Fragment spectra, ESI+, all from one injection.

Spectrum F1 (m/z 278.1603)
top (> 70 %) at m/z 260.1499 [C12H22NO5+ (H2O lost)].
high (30–70 %) at m/z 242.1396 [C12H20NO4+ (2 H2O lost)].
mid (10–30 %) at m/z 214.1440 [C11H20NO3+ (CH2O2 + H2O lost)]; 261.1528.
low (≤ 10 %) at m/z 132.1027 [C6H14NO2+]; 140.1093; 142.1223 [C8H16NO+]; 145.0726; 232.1540 [C11H22NO4+ (CH2O2 lost)]; 243.1440; 278.1587 [precursor].
Call: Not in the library, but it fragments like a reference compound (CC(C)CC(NC(C=O)C(O)C(O)C(O)CO)C(=O)O) offset by -15.9949 = -O. 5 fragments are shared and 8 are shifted. Likely C12H23NO6, observed as [M+H]+. The link is tentative. Retention 32 s.

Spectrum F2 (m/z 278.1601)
top (> 70 %) at m/z 260.1499 [C12H22NO5+ (H2O lost)].
high (30–70 %) at m/z 214.1438 [C11H20NO3+ (CH2O2 + H2O lost)].
mid (10–30 %) at m/z 145.0728; 242.1386 [C12H20NO4+ (2 H2O lost)]; 261.1523.
low (≤ 10 %) at m/z 86.0962 [C5H12N+]; 88.0390 [C3H6NO2+]; 128.1070 [C7H14NO+]; 130.0493 [C5H8NO3+]; 132.1007 [C6H14NO2+]; 150.0574; 196.1325 [C11H18NO2+ (CH6O4 lost)]; 215.1500; 232.1536 [C11H22NO4+ (CH2O2 lost)]; 278.1611 [precursor].
Call: Ion C12H24NO6+, likely [M+H]+ of C12H23NO6; structure open. (p = 0.97). Retention 33 s.

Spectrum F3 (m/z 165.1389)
top (> 70 %) at m/z 120.0808 [C8H10N+ (C2H7N lost)].
mid (10–30 %) at m/z 165.1383 [precursor].
low (≤ 10 %) at m/z 109.0755 [C6H9N2+ (C4H8 lost)]; 121.0840; 149.0590.
Call: Ion C10H17N2+, likely [M+H]+ of C10H16N2; structure open. (p = 0.97). Retention 36 s.

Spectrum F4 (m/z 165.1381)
top (> 70 %) at m/z 120.0800 [C8H10N+ (C2H7N lost)]; 165.1392 [precursor].
mid (10–30 %) at m/z 109.0751 [C6H9N2+ (C4H8 lost)].
low (≤ 10 %) at m/z 84.9593.
Call: Ion C10H17N2+, likely [M+H]+ of C10H16N2; structure open. (p = 0.90). Retention 37 s.
Chance of each structure for C10H16N2 [M+H]+: 0.13 4-[2-(dimethylamino)ethyl]aniline, CN(C)CCc1ccc(N)cc1; 0.87 not listed

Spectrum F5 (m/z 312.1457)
top (> 70 %) at m/z 294.1335 [C15H20NO5+ (H2O lost)].
high (30–70 %) at m/z 248.1267 [C14H18NO3+ (CH2O2 + H2O lost)]; 276.1224 [C15H18NO4+ (2 H2O lost)].
mid (10–30 %) at m/z 120.0806 [C8H10N+]; 132.0793 [C9H10N+]; 133.0841; 277.1256; 295.1374; 310.1310.
low (≤ 10 %) at m/z 95.0837; 117.0763; 127.0384 [C6H7O3+]; 132.0443 [C8H6NO+]; 145.0690; 169.0372; 169.0830; 174.0638; 178.0894; 180.9805; 185.0349; 192.0289; 197.1285; 199.0223 [C8H7O6+]; 213.1227; 218.0902; 221.0949; 222.0450; 222.1090; 241.1178; 249.1331; 261.9297; 270.9155; 288.9293; 289.0063; 289.2419; 296.1464.
Call: Ion C15H22NO6+, likely [M+H]+ of C15H21NO6; structure open. (p = 0.92). Retention 50 s.
Chance of each structure for C15H21NO6 [M+H]+: 0.14 CC1OC(O)(CNC(Cc2ccccc2)C(=O)O)C(O)C1O (in silico); 0.03 CC1OC(O)C(NC(Cc2ccccc2)C(=O)O)C(O)C1O (in silico); 0.83 not listed

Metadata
Sample origin: Homo sapiens
Instrument: impact
Study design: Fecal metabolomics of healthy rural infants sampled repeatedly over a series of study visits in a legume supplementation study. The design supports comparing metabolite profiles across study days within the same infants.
Material: feces
Time: day 12
Clinical group: healthy
Extract: ethanol-water (9:1)
Method: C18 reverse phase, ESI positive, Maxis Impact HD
Title: Malawi Legume Study
Repository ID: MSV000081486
